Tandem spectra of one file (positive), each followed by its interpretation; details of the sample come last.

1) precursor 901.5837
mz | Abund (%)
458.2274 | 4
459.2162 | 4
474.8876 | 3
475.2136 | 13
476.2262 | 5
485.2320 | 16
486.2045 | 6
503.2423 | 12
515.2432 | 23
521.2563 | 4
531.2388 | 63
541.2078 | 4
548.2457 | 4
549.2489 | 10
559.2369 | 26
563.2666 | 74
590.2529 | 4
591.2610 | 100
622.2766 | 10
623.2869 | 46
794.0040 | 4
Likely formula C56H76N4O6 ([M+H]+, ion C56H77N4O6+). Likely class: Tetrapyrroles and derivatives. Estimated probability 0.94. Eluted at 13.0 min.

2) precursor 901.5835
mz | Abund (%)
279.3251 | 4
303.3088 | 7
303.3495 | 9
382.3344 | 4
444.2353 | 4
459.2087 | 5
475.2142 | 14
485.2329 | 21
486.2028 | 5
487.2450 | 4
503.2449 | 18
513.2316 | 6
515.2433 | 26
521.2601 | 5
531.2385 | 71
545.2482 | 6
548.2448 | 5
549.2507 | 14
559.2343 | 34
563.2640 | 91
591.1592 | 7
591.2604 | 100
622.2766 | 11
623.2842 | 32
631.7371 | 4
Likely formula C56H76N4O6 ([M+H]+, ion C56H77N4O6+). Likely class: Tetrapyrroles and derivatives. Estimated probability 0.93. Eluted at 13.4 min.

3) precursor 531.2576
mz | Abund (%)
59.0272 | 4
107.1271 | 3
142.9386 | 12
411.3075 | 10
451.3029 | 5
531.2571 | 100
No confident match or formula. Eluted at 15.2 min.

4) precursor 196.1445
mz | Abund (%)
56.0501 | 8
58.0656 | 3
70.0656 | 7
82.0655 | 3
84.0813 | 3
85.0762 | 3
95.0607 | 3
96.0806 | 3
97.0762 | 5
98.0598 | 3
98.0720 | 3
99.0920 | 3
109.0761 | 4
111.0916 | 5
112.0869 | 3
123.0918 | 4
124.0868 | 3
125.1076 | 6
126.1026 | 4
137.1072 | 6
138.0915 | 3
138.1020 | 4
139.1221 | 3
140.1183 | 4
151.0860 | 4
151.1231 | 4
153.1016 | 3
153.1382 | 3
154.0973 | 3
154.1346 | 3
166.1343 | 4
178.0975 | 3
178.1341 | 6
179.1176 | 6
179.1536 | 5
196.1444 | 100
Ion formula C10H18N3O+; adduct and structure open. Estimated probability 0.90. Eluted at 16.4 min.

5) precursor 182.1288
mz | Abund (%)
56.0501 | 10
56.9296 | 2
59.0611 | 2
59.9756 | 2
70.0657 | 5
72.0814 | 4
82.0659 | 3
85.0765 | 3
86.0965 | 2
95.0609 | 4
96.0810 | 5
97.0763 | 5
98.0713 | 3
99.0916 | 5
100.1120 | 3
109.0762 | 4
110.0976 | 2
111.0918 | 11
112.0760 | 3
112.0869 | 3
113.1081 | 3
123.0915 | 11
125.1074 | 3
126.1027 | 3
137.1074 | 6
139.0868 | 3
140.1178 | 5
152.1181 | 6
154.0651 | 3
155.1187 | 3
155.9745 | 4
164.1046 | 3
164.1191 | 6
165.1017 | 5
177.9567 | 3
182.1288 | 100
Ion formula C9H16N3O+; adduct and structure open. Estimated probability 0.98. Eluted at 16.4 min.

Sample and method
Species: Fischerella muscicola PCC 7414
Instrument: Q Exactive HF
Setting: shaking flask culture
Extract: solid phase extraction
Material: culture supernatant
Data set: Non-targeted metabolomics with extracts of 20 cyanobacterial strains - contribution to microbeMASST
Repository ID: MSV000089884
